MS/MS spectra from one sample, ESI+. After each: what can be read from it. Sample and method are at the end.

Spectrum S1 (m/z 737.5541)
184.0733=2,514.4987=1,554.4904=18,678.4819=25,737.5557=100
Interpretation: Likely formula C40H79N2O6P ([M+Na]+, ion C40H79N2NaO6P+). Confidence 0.99. It comes off at 5.7 min.
Peak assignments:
- 737.5557: C40H79N2NaO6P+ precursor
- 678.4819: C37H70NNaO6P+ loss of C3H9N

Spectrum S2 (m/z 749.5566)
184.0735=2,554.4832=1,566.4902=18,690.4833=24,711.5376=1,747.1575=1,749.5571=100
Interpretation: Likely formula C41H79N2O6P ([M+Na]+, ion C41H79N2NaO6P+). Class: Sphingolipids. Confidence 0.99. It comes off at 5.7 min.
Peak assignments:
- 749.5571: C41H79N2NaO6P+ precursor
- 711.5376: C38H77N2NaO6P+ loss of C3H2
- 690.4833: C38H70NNaO6P+ loss of C3H9N

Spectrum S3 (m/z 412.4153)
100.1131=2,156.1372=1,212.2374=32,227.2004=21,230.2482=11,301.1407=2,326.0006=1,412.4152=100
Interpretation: Likely formula C26H53NO2 ([M+H]+, ion C26H54NO2+). Confidence 0.99. It comes off at 5.8 min.
Chance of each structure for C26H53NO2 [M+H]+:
- 0.14 CCCCCCCCCCCCNCCOC(=O)CCCCCCCCCCC (in silico)
- 0.86 something else
Peak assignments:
- 412.4152: C26H54NO2+ precursor
- 230.2482: C14H32NO+ loss of C12H22O
- 227.2004: C14H27O2+ loss of C12H27N
- 212.2374: C14H30N+
- 100.1131: C6H14N+

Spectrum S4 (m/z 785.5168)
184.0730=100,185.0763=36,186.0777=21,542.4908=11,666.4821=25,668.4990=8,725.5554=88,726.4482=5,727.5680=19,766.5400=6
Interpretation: No confident match or formula. It comes off at 6.1 min.

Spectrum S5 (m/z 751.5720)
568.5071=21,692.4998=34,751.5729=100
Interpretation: Lipid SM 36:2;O2 (C41H81N2O6P, [M+Na]+); chains and positions are not fixed. Confidence 0.97. It comes off at 6.1 min.
Peak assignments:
- 751.5729: C41H81N2NaO6P+ precursor
- 692.4998: C38H72NNaO6P+ loss of C3H9N

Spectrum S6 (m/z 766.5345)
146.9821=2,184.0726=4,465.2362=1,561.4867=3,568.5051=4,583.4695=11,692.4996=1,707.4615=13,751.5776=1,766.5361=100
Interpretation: Likely formula C41H78NO8P ([M+Na]+, ion C41H78NNaO8P+). Confidence 0.95. It comes off at 6.2 min.
Peak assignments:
- 766.5361: C41H78NNaO8P+ precursor
- 707.4615: C38H69NaO8P+ loss of C3H9N
- 568.5051: C36H67NNaO2+ loss of C5H11O6P
- 465.2362: C23H39NaO6P+
- 146.9821: C2H5NaO4P+

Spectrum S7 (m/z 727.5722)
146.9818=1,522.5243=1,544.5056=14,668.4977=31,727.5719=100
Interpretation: Likely formula C39H81N2O6P ([M+Na]+, ion C39H81N2NaO6P+). Confidence 0.93. It comes off at 6.2 min.
Peak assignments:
- 727.5719: C39H81N2NaO6P+ precursor
- 668.4977: C36H72NNaO6P+ loss of C3H9N

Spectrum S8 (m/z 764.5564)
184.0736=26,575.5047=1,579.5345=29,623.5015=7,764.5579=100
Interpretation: Lipid: PC O-36:6 (C44H78NO7P, [M+H]+). It comes off at 6.3 min.
Peak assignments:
- 764.5579: C44H79NO7P+ precursor
- 579.5345: C37H71O4+ loss of C7H8NO3P
- 184.0736: C5H15NO4P+

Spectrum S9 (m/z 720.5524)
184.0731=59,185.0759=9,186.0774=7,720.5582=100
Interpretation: Level 3: PC 31:0 | C39H78NO8P | [M+H]+. It comes off at 6.4 min.
Peak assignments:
- 720.5582: C39H79NO8P+ precursor
- 184.0731: C5H15NO4P+

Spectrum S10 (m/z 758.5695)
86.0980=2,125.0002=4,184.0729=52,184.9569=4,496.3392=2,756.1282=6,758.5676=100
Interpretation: Level 3: PC 34:2 | C42H80NO8P | [M+H]+. It comes off at 6.4 min.
Peak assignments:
- 758.5676: C42H81NO8P+ precursor
- 496.3392: C24H51NO7P+
- 184.0729: C5H15NO4P+
- 125.0002: C2H6O4P+

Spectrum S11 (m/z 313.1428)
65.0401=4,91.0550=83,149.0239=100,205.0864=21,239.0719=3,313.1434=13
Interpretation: Benzyl butyl phthalate, CCCCOC(=O)c1ccccc1C(=O)OCc1ccccc1 or a close isomer (C19H20O4, [M+H]+). Confidence 0.96. It comes off at 6.8 min.
Chance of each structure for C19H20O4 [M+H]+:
- 0.42 Benzyl butyl phthalate, CCCCOC(=O)c1ccccc1C(=O)OCc1ccccc1
- 0.58 something else
Peak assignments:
- 313.1434: C19H21O4+ precursor
- 205.0864: C12H13O3+ loss of C7H8O
- 149.0239: C8H5O3+ loss of C11H16O
- 91.0550: C7H7+

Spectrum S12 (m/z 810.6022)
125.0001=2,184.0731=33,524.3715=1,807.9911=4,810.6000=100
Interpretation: [M+H]+ of PC 38:4, C46H84NO8P (rule-based lipid annotation). It comes off at 7.1 min.
Peak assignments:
- 810.6000: C46H85NO8P+ precursor
- 184.0731: C5H15NO4P+
- 125.0001: C2H6O4P+

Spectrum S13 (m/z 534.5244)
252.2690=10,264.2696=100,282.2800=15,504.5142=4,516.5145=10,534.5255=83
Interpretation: Composition C35H68NO2+; not identified further. Confidence 1.00. It comes off at 7.1 min.
Peak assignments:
- 534.5255: C35H68NO2+ precursor
- 516.5145: C35H66NO+ loss of H2O
- 282.2800: C18H36NO+
- 264.2696: C18H34N+
- 252.2690: C17H34N+

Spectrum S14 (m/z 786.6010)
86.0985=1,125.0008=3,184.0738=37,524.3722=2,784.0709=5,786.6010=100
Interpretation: phosphatidylcholine; PC 36:2; C44H84NO8P; [M+H]+. It comes off at 7.1 min.
Peak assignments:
- 786.6010: C44H85NO8P+ precursor
- 524.3722: C26H55NO7P+
- 184.0738: C5H15NO4P+
- 125.0008: C2H6O4P+

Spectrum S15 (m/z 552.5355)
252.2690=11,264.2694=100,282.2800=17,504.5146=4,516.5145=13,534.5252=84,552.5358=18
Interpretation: Fragments are those of a ceramide. Mass fits Cer 18:1;O2/17:0, C35H69NO3, as [M+H]+. Double-bond positions are not determined. It comes off at 7.1 min.
Peak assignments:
- 552.5358: C35H70NO3+ precursor
- 534.5252: C35H68NO2+ loss of H2O
- 516.5145: C35H66NO+ loss of 2 H2O
- 282.2800: C18H36NO+
- 264.2694: C18H34N+
- 252.2690: C17H34N+

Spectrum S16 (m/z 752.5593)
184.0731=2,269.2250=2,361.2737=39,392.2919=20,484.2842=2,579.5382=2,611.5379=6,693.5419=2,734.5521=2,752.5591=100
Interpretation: Lipid PE O-38:5 (C43H78NO7P, [M+H]+); chains and positions are not fixed. Confidence 0.97. It comes off at 7.3 min.
Peak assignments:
- 734.5521: C43H77NO6P+ loss of H2O
- 611.5379: C41H71O3+ loss of C2H8NO4P
- 484.2842: C25H43NO6P+
- 392.2919: C20H43NO4P+
- 361.2737: C23H37O3+
- 269.2250: C20H29+

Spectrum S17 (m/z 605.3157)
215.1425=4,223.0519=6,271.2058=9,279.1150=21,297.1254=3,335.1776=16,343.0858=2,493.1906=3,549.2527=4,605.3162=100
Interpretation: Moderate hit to Bis (2,4-di-tert-butylphenyl) pentaerythritol diphosphite, CC(C)(C)c1ccc(OP2OCC3(CO2)COP(Oc2ccc(C(C)(C)C)cc2C(C)(C)C)OC3)c(C(C)(C)C)c1; C33H50O6P2 as [M+H]+. The formula is firmer than the structure. It comes off at 7.4 min.
Peak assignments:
- 605.3162: C33H51O6P2+ precursor
- 335.1776: C19H28O3P+
- 279.1150: C15H20O3P+
- 271.2058: C19H27O+
- 223.0519: C11H12O3P+
- 215.1425: C15H19O+

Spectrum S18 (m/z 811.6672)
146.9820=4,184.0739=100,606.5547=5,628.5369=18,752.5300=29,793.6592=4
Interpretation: Lipid SM 42:3;O2 (C47H91N2O6P, [M+H]+); chains and positions are not fixed. Confidence 0.97. It comes off at 7.5 min.
Peak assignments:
- 184.0739: C5H15NO4P+

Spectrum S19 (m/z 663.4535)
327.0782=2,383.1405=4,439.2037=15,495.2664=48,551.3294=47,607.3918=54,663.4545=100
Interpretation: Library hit: Tris(2,4-di-tert-butylphenyl)phosphate; C42H63O4P; [M+H]+; CC(C)(C)c1ccc(OP(=O)(Oc2ccc(C(C)(C)C)cc2C(C)(C)C)Oc2ccc(C(C)(C)C)cc2C(C)(C)C)c(C(C)(C)C)c1. It comes off at 7.6 min.
Peak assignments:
- 663.4545: C42H64O4P+ precursor
- 607.3918: C38H56O4P+ loss of C4H8
- 551.3294: C34H48O4P+ loss of C8H16
- 495.2664: C30H40O4P+ loss of C12H24
- 439.2037: C26H32O4P+
- 383.1405: C22H24O4P+

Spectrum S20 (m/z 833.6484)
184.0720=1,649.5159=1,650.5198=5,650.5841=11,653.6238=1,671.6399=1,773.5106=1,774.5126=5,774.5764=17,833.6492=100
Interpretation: Lipid SM 42:3;O2 (C47H91N2O6P, [M+Na]+); chains and positions are not fixed. Confidence 0.92. It comes off at 7.7 min.
Peak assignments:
- 833.6492: C47H91N2NaO6P+ precursor
- 774.5764: C44H82NNaO6P+ loss of C3H9N

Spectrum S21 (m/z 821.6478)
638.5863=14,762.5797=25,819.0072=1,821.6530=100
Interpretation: Likely formula C46H91N2O6P ([M+Na]+, ion C46H91N2NaO6P+). Class: Sphingolipids. Confidence 0.99. It comes off at 7.8 min.
Peak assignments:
- 821.6530: C46H91N2NaO6P+ precursor
- 762.5797: C43H82NNaO6P+ loss of C3H9N

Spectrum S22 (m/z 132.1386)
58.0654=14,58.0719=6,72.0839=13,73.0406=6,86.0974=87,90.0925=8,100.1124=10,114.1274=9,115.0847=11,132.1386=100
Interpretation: Likely formula C7H17NO ([M+H]+, ion C7H18NO+). Confidence 0.92. It comes off at 7.9 min.
Peak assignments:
- 132.1386: C7H18NO+ precursor
- 114.1274: C7H16N+ loss of H2O
- 100.1124: C6H14N+ loss of CH4O
- 86.0974: C5H12N+ loss of C2H6O
- 58.0654: C3H8N+ loss of C4H10O

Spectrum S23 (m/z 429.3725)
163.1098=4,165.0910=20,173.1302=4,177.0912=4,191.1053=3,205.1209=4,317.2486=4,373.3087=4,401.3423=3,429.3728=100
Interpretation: Composition C29H49O2+; not identified further. Confidence 0.95. It comes off at 7.9 min.
Chance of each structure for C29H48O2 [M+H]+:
- 0.30 Cc1c(C)c2c(c(C)c1O)C=CC(C)(CCCC(C)CCCC(C)CCCC(C)C)O2
- 0.04 CCC(CCC(C)C1CCC2C3C(=O)C=C4CC(O)CCC4(C)C3CCC12C)C(C)C
- 0.03 C=C(C)C(CCC(C)CCCC(C)C)CCC1(C)CCc2c(C)c(O)c(C)c(C)c2O1
- 0.63 something else
Peak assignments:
- 429.3728: C29H49O2+ precursor
- 401.3423: C27H45O2+ loss of C2H4
- 373.3087: C25H41O2+ loss of C4H8
- 317.2486: C21H33O2+ loss of C8H16
- 177.0912: C11H13O2+
- 165.0910: C10H13O2+

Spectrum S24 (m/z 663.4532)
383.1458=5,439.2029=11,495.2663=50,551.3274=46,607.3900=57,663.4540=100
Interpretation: Level 2: Tris(2,4-di-tert-butylphenyl)phosphate | C42H63O4P | [M+H]+ | C(C)(C)(C)c1cc(C(C)(C)C)ccc1OP(=O)(Oc1ccc(C(C)(C)C)cc1C(C)(C)C)Oc1ccc(C(C)(C)C)cc1C(C)(C)C. It comes off at 7.9 min.
Peak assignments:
- 663.4540: C42H64O4P+ precursor
- 607.3900: C38H56O4P+ loss of C4H8
- 551.3274: C34H48O4P+ loss of C8H16
- 495.2663: C30H40O4P+ loss of C12H24
- 439.2029: C26H32O4P+

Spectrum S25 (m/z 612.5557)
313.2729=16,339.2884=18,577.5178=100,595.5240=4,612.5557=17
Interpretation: Likely formula C37H70O5 ([M+NH4]+, ion C37H74NO5+). Confidence 0.97. It comes off at 8.0 min.
Peak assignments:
- 612.5557: C37H74NO5+ precursor
- 577.5178: C37H69O4+ loss of H2O + NH3
- 339.2884: C21H39O3+
- 313.2729: C19H37O3+

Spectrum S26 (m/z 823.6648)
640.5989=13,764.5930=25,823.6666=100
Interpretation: Lipid SM 41:1;O2 (C46H93N2O6P, [M+Na]+); chains and positions are not fixed. Confidence 0.95. It comes off at 8.1 min.
Peak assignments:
- 823.6666: C46H93N2NaO6P+ precursor
- 764.5930: C43H84NNaO6P+ loss of C3H9N

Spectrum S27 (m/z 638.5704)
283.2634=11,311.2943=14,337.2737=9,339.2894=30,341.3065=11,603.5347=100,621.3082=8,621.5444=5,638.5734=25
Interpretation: diacylglycerol; DG 36:2; C39H72O5; [M+NH4]+. It comes off at 8.2 min.
Peak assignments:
- 638.5734: C39H76NO5+ precursor
- 621.5444: C39H73O5+ loss of NH3
- 603.5347: C39H71O4+ loss of H2O + NH3
- 341.3065: C21H41O3+
- 339.2894: C21H39O3+
- 337.2737: C21H37O3+
- 311.2943: C20H39O2+
- 283.2634: C18H35O2+

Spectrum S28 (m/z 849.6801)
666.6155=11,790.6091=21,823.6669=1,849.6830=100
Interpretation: Lipid SM 43:2;O2 (C48H95N2O6P, [M+Na]+); chains and positions are not fixed. Confidence 0.99. It comes off at 8.2 min.
Peak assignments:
- 849.6830: C48H95N2NaO6P+ precursor
- 790.6091: C45H86NNaO6P+ loss of C3H9N

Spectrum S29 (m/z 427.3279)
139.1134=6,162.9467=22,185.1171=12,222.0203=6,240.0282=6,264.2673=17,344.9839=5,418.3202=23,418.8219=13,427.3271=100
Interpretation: No annotation. It comes off at 8.5 min.

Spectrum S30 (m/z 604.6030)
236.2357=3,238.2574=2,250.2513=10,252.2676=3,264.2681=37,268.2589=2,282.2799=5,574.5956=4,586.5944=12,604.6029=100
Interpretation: Head-group and chain ions give ceramide: Cer 18:1;O2/22:0, C40H79NO3, [M+H-H2O]+. It comes off at 8.5 min.
Peak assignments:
- 604.6029: C40H78NO2+ precursor
- 586.5944: C40H76NO+ loss of H2O
- 574.5956: C39H76NO+ loss of CH2O
- 282.2799: C18H36NO+
- 264.2681: C18H34N+
- 252.2676: C17H34N+

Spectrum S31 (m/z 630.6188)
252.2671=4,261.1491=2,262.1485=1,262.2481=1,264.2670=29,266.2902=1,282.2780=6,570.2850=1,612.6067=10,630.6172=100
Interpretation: Lipid: Cer 18:1;O2/24:1 (C42H81NO3, [M+H-H2O]+). It comes off at 8.5 min.
Peak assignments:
- 630.6172: C42H80NO2+ precursor
- 612.6067: C42H78NO+ loss of H2O
- 282.2780: C18H36NO+
- 264.2670: C18H34N+
- 252.2671: C17H34N+

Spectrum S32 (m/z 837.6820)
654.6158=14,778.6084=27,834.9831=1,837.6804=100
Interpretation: Lipid SM 42:1;O2 (C47H95N2O6P, [M+Na]+); chains and positions are not fixed. Confidence 0.94. It comes off at 8.5 min.
Peak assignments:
- 837.6804: C47H95N2NaO6P+ precursor
- 778.6084: C44H86NNaO6P+ loss of C3H9N

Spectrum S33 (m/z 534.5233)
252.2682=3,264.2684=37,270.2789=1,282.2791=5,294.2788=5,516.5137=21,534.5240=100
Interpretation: Fragments are those of a ceramide. Mass fits Cer 18:1;O2/17:0, C35H69NO3, as [M+H-H2O]+. It comes off at 8.5 min.
Peak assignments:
- 534.5240: C35H68NO2+ precursor
- 516.5137: C35H66NO+ loss of H2O
- 294.2788: C19H36NO+
- 282.2791: C18H36NO+
- 264.2684: C18H34N+
- 252.2682: C17H34N+

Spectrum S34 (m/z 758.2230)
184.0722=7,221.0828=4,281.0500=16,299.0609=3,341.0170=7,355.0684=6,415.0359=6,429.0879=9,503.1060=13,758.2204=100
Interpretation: No annotation. It comes off at 8.6 min.

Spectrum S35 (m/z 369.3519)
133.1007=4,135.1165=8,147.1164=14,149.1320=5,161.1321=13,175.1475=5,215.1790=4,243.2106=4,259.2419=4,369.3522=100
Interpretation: Composition C27H45+; not identified further. Confidence 1.00. It comes off at 9.0 min.
Peak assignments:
- 369.3522: C27H45+ precursor
- 259.2419: C19H31+ loss of C8H14
- 243.2106: C18H27+ loss of C9H18
- 215.1790: C16H23+ loss of C11H22
- 175.1475: C13H19+ loss of C14H26
- 161.1321: C12H17+
- 149.1320: C11H17+
- 147.1164: C11H15+
- 135.1165: C10H15+
- 133.1007: C10H13+

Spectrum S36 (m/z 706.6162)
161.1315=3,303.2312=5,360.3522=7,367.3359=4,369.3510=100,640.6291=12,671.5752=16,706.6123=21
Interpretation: Lipid CE 20:4;O (C47H76O3, [M+NH4]+); chains and positions are not fixed. Confidence 0.96. It comes off at 9.2 min.
Peak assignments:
- 706.6123: C47H80NO3+ precursor
- 671.5752: C47H75O2+ loss of H2O + NH3
- 369.3510: C27H45+
- 303.2312: C20H31O2+

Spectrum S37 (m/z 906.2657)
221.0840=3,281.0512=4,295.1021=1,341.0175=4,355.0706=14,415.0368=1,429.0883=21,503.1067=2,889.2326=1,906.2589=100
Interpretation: No annotation. It comes off at 9.3 min.

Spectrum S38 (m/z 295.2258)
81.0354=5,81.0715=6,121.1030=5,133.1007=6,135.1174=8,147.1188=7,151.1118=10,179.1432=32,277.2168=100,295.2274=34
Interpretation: Likely formula C18H30O3 ([M+H]+, ion C18H31O3+). Confidence 0.90. It comes off at 9.4 min.
Peak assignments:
- 295.2274: C18H31O3+ precursor
- 277.2168: C18H29O2+ loss of H2O
- 179.1432: C12H19O+ loss of C6H12O2
- 151.1118: C10H15O+ loss of C8H16O2
- 135.1174: C10H15+ loss of C8H16O3
- 133.1007: C10H13+ loss of C8H18O3

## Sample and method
Organism or sample type: Ovis aries
Treatment: untreated control
Material: plasma
Dose: none
Dataset: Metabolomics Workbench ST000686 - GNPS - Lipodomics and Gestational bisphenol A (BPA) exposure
